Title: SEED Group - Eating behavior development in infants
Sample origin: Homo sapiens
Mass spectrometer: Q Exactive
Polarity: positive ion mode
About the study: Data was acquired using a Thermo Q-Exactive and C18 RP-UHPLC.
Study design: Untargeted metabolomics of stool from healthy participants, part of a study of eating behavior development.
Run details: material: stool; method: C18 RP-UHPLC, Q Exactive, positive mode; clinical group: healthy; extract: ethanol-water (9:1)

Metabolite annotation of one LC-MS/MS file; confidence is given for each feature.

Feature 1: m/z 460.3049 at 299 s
m=145.1012 h=100 = C11H13+; m=203.1431 h=78 = C14H19O+; m=119.0855 h=59 = C9H11+; m=325.2521 h=47 = C23H33O+ (C4H9NO4 lost); m=95.0491 h=38 = C6H7O+; m=147.1168 h=32 = C11H15+; m=185.1325 h=30 = C14H17+; m=460.3031 h=28 = C27H42NO5+ precursor; m=161.1325 h=26 = C12H17+; m=371.2583 h=25 = C24H35O3+ (C3H7NO2 lost); m=133.1011 h=25; m=159.1168 h=21 = C12H15+; m=143.0855 h=20 = C11H11+; m=263.1638 h=19 = C16H23O3+ (C11H19NO2 lost)
What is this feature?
Ion formula C27H42NO5+; adduct and structure open. Estimated probability 0.97.

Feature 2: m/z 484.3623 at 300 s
m=413.3050 h=100 = C27H41O3+ (H9NO3 lost); m=431.3157 h=31 = C27H43O4+ (2 H2O + NH3 lost); m=414.3086 h=14; m=101.0597 h=9; m=159.1167 h=9 = C12H15+; m=95.0855 h=9 = C7H11+; m=213.1637 h=8 = C16H21+; m=145.1011 h=8 = C11H13+; m=395.2951 h=8 = C27H39O2+ (H11NO4 lost); m=227.1793 h=7 = C17H23+; m=81.0700 h=7 = C6H9+; m=107.0855 h=6 = C8H11+; m=147.1167 h=6 = C11H15+; m=253.1955 h=5 = C19H25+
Annotation?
Level 3: related to the [M+NH4]+ ion of trihydroxycholestanoic acid, CC(CCCC(C)C1CCC2C3C(O)CC4CC(O)CCC4(C)C3CC(O)C12C)C(=O)O, with +O (+15.9949 Da). Ion C27H50NO6+, neutral C27H46O6. Reads as an extra oxygen (hydroxylated or oxidized form). The scaffold is a hypothesis.

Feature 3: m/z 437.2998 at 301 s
m=70.0654 h=100 = C4H8N+; m=112.0756 h=71 = C6H10NO+; m=401.2791 h=54 = C24H37N2O3+ (2 H2O lost); m=419.2898 h=48 = C24H39N2O4+ (H2O lost); m=129.1021 h=35 = C6H13N2O+; m=81.0700 h=25 = C6H9+; m=67.0545 h=19 = C5H7+; m=95.0854 h=17 = C7H11+; m=273.1844 h=17 = C18H25O2+ (C6H16N2O3 lost); m=147.0803 h=15 = C10H11O+; m=245.1902 h=15 = C17H25O+ (C7H16N2O4 lost); m=109.1012 h=14 = C8H13+; m=175.0753 h=12 = C11H11O2+; m=342.2425 h=12 = C22H32NO2+ (C2H9NO3 lost)
Identity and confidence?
Tentative composition C24H41N2O5+. Estimated probability 0.64.

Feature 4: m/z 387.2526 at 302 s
m=323.2363 h=100; m=97.0647 h=67 = C6H9O+; m=109.0647 h=62 = C7H9O+; m=369.2422 h=61 = C24H33O3+ (H2O lost); m=351.2317 h=38 = C24H31O2+ (2 H2O lost); m=145.1010 h=27 = C11H13+; m=199.1479 h=23 = C15H19+ (C9H16O4 lost); m=333.2206 h=16 = C24H29O+ (3 H2O lost); m=209.1323 h=16 = C16H17+ (C8H18O4 lost); m=123.0803 h=14 = C8H11O+; m=95.0854 h=14 = C7H11+; m=324.2397 h=13; m=305.2251 h=12; m=211.1479 h=12
What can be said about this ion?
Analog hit: Prorenoate | CC12CCC(=O)C=C1C1CC1C1C2CCC2(C)C1CCC2(O)CCC(=O)O | [M+H]+ | delta +14.0157 | +CH2. So [M+H]+ of C24H34O4. The scaffold is a hypothesis.

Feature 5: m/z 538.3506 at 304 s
m=120.0807 h=100 = C8H10N+; m=166.0862 h=80 = C9H12NO2+; m=538.3530 h=72 = C33H48NO5+ precursor; m=81.0700 h=24 = C6H9+; m=180.1019 h=21 = C10H14NO2+; m=147.1166 h=20 = C11H15+; m=107.0855 h=19 = C8H11+; m=95.0854 h=19 = C7H11+; m=479.2274 h=16; m=159.1171 h=16 = C12H15+; m=89.0596 h=16; m=145.1010 h=15 = C11H13+; m=119.0855 h=14 = C9H11+; m=93.0698 h=14 = C7H9+
What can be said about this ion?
Precursor ion composition C33H48NO5+; no structure assigned.

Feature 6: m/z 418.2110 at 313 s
m=130.0651 h=100 = C9H8N+; m=289.1540 h=66 = C16H21N2O3+ (C9H7N lost); m=391.1461 h=52; m=301.1540 h=18 = C17H21N2O3+ (C8H7N lost); m=229.1337 h=14 = C14H17N2O+ (C11H11NO2 lost); m=81.0700 h=14 = C6H9+; m=373.1350 h=11; m=95.0854 h=11 = C7H11+; m=221.1535 h=10 = C14H21O2+ (C11H7N3O lost); m=109.1011 h=10 = C8H13+; m=161.1324 h=10 = C12H17+; m=107.0854 h=8 = C8H11+; m=147.1169 h=8 = C11H15+; m=133.1011 h=8
What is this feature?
C25H28N3O3+; most likely C25H27N3O3 as [M+H]+. No structure assigned. Estimated probability 0.95.

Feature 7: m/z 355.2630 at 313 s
m=355.2633 h=100 = C24H35O2+ precursor; m=309.2569 h=42 = C23H33+ (CH2O2 lost); m=337.2522 h=28 = C24H33O+ (H2O lost); m=147.1167 h=21 = C11H15+; m=145.1011 h=20 = C11H13+; m=215.1794 h=19 = C16H23+ (C8H12O2 lost); m=199.1479 h=16 = C15H19+ (C9H16O2 lost); m=109.1011 h=16 = C8H13+; m=161.1325 h=16 = C12H17+ (C12H18O2 lost); m=107.0855 h=15 = C8H11+; m=149.1325 h=14 = C11H17+; m=213.1636 h=13 = C16H21+ (C8H14O2 lost); m=95.0855 h=13 = C7H11+; m=121.1012 h=13 = C9H13+
Annotation?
12-Ketolithocholic acid, C24H38O4, [M+H-2H2O]+, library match (level 2). SMILES C1C(O)CCC2(C)C1CCC1C2CC(=O)C2(C)C(C(C)CCC(=O)O)CCC12

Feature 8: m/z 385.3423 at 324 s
m=367.3318 h=100 = C22H43N2O2+ (H2O lost); m=350.3052 h=75 = C22H40NO2+ (H2O + NH3 lost); m=72.0810 h=55 = C4H10N+; m=385.3423 h=22 = C22H45N2O3+ precursor; m=368.3365 h=10; m=95.0854 h=8 = C7H11+; m=351.3087 h=7; m=81.0700 h=7 = C6H9+; m=121.1011 h=5 = C9H13+; m=67.0545 h=5 = C5H7+; m=135.1167 h=4 = C10H15+; m=73.0650 h=4 = C4H9O+; m=109.1011 h=4 = C8H13+
Which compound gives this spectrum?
C22H45N2O3+; most likely C22H44N2O3 as [M+H]+. No structure assigned. Estimated probability 0.98.
